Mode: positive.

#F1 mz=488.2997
{[81.0705, 152] [C6H9+] [93.0704, 80] [C7H9+] [95.0860, 186] [C7H11+] [105.0702, 87] [C8H9+] [107.0859, 161] [C8H11+] [109.1015, 175] [C8H13+] [119.0857, 186] [C9H11+] [121.1013, 170] [123.1170, 317] [C9H15+] [128.0708, 225] [C6H10NO2+] [133.1013, 203] [135.0800, 73] [135.1169, 139] [C10H15+] [137.1325, 102] [C10H17+] [145.1011, 115] [146.0810, 98] [C6H12NO3+] [147.1169, 163] [C11H15+] [159.1167, 138] [C12H15+] [161.1326, 121] [C12H17+] [163.1475, 73] [C12H19+] [171.1164, 94] [C13H15+] [173.1323, 109] [C13H17+] [174.0759, 260] [C7H12NO4+] [175.1480, 91] [C13H19+] [185.1327, 148] [C14H17+] [187.1480, 79] [C14H19+] [189.1277, 118] [C13H17O+] [189.1635, 108] [C14H21+] [199.1480, 112] [C15H19+] [207.1378, 140] [C13H19O2+] [255.2106, 457] [C19H27+] [269.2269, 144] [C20H29+] [273.2211, 181] [C19H29O+] [287.2362, 88] [C20H31O+] [297.2219, 99] [C21H29O+] [315.2317, 1000] [C21H31O2+]}
What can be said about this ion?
Composition C28H42NO6+; not identified further. tR 10.8 min.

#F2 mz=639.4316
{[83.0496, 37] [86.0970, 232] [C5H12N+] [100.1125, 1000] [C6H14N+] [101.0601, 23] [109.1014, 22] [119.0858, 22] [121.1015, 20] [133.1014, 33] [140.1434, 29] [146.1173, 39] [154.1229, 29] [172.1331, 36] [181.0262, 66] [200.1650, 25] [214.1436, 35] [228.1594, 156] [C12H22NO3+] [285.2169, 104] [C15H29N2O3+] [299.2326, 220] [C16H31N2O3+] [327.2278, 234] [C17H31N2O4+] [369.1828, 48] [395.2550, 25] [440.3114, 30] [458.3218, 44] [C23H44N3O6+] [611.3307, 21] [611.4370, 298] [C32H59N4O7+]}
Which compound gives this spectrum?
Ion C33H59N4O8+, likely [M+H]+ of C33H58N4O8; structure open. Class: Peptidomimetics. tR 10.9 min.
Chance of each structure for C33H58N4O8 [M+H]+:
- 0.30 Sporidesmolide-I, CC(C)CC1N=C(O)C(C(C)C)N=C(O)C(C(C)C)OC(=O)C(CC(C)C)N(C)C(=O)C(C(C)C)N=C(O)C(C(C)C)OC1=O
- 0.15 CC(C)CC1NC(=O)C(C(C)C)NC(=O)CC(C)COC(=O)C(CC(C)C)N(C)C(=O)C(C(C)C)NC(=O)C(C(C)C)OC1=O
- 0.55 not listed

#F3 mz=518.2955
{[83.0497, 40] [114.0915, 23] [145.1222, 1000] [C8H17O2+] [201.1119, 623] [C10H17O4+] [301.1642, 500] [C15H25O6+] [401.2165, 31] [518.2959, 33] [C25H44NO10+ precursor]}
Which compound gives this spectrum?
Best ion formula, uncertain: C25H44NO10+. tR 11.1 min.
Chance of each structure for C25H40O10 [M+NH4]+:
- 0.16 CC(C)C1OC(=O)C(C(C)C)OC(=O)C(C(C)C)OC(=O)C(C(C)C)OC(=O)C(C(C)C)OC1=O (in silico)
- 0.84 not listed

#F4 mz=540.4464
{[76.0399, 112] [81.0706, 52] [C6H9+] [83.0861, 75] [C6H11+] [85.1017, 166] [C6H13+] [87.0447, 44] [C4H7O2+] [89.0602, 1000] [91.0581, 155] [93.0550, 41] [C3H9O3+] [95.0860, 71] [C7H11+] [97.1016, 81] [C7H13+] [107.0857, 40] [109.1017, 61] [C8H13+] [111.1170, 46] [C8H15+] [117.0909, 44] [C6H13O2+] [121.1011, 50] [123.1171, 37] [133.0860, 604] [135.1164, 49] [C10H15+] [177.1122, 135] [223.0640, 57] [224.0631, 39] [227.0400, 50] [285.0091, 44] [285.2786, 43] [C18H37O2+] [286.0089, 76] [287.0063, 70] [288.0061, 55] [298.2372, 81] [300.0629, 36] [301.0601, 38] [302.0606, 38] [327.2007, 110] [C14H31O8+] [356.0706, 87] [357.0682, 112] [358.0687, 145] [523.4174, 79]}
What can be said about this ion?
Ion C28H62NO8+, likely [M+NH4]+ of C28H58O8; structure open. tR 11.2 min.

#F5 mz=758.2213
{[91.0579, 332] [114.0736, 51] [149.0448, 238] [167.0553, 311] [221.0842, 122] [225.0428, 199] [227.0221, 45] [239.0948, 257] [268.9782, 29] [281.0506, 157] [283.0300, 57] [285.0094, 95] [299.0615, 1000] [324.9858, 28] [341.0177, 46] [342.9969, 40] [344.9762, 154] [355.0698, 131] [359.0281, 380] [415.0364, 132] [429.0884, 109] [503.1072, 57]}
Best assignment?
No confident match or formula. tR 11.7 min.

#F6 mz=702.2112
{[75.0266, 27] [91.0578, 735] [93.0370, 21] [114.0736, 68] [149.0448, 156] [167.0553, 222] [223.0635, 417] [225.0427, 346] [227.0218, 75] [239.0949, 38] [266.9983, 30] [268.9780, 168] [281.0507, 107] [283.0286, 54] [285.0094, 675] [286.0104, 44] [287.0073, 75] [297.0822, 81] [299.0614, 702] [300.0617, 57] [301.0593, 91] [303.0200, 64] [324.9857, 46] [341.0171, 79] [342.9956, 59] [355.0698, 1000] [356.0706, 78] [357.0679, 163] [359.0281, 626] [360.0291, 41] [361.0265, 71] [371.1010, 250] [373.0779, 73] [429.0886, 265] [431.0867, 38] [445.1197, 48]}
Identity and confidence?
No confident match or formula. tR 12.1 min.

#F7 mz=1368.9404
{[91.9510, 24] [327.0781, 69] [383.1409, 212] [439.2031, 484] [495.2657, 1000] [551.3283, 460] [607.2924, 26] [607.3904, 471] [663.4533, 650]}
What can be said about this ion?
Unknown. tR 12.2 min.

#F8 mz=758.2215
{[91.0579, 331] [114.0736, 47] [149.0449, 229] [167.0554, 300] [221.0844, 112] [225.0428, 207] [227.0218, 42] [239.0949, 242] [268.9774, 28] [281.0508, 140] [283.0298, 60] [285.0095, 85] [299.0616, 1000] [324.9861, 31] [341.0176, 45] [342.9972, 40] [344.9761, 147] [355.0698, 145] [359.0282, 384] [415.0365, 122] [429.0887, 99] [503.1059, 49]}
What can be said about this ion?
No confident match or formula. tR 12.6 min.

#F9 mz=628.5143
{[91.0579, 373] [93.0547, 37] [C3H9O3+] [100.1124, 64] [C6H14N+] [114.0735, 47] [144.1019, 39] [C7H14NO2+] [149.0447, 42] [C5H9O5+] [167.0554, 56] [C5H11O6+] [223.0635, 188] [224.0641, 65] [225.0431, 137] [225.0624, 79] [226.0433, 46] [227.0413, 62] [268.9766, 45] [270.9758, 44] [285.0085, 193] [286.0099, 89] [287.0070, 163] [299.0605, 200] [300.0618, 99] [301.0592, 181] [303.0201, 35] [355.0698, 216] [356.0705, 160] [357.0678, 352] [359.0282, 84] [360.0283, 52] [361.0263, 120] [371.1009, 58] [372.1022, 38] [373.1014, 86] [375.0790, 47] [390.2845, 46] [C20H40NO6+] [431.0868, 69] [474.3786, 77] [C26H52NO6+] [628.5154, 1000] [C36H70NO7+ precursor]}
Which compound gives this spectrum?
Level 3: DGTS 26:0 | C36H69NO7 | [M+H]+. tR 12.9 min.

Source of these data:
Source given for the study: environmental samples
Acquired on: Q Exactive
Preparation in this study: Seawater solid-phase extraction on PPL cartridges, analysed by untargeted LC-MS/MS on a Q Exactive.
Extract: PPL solid-phase extraction
Material: coastal sea water DOM
Data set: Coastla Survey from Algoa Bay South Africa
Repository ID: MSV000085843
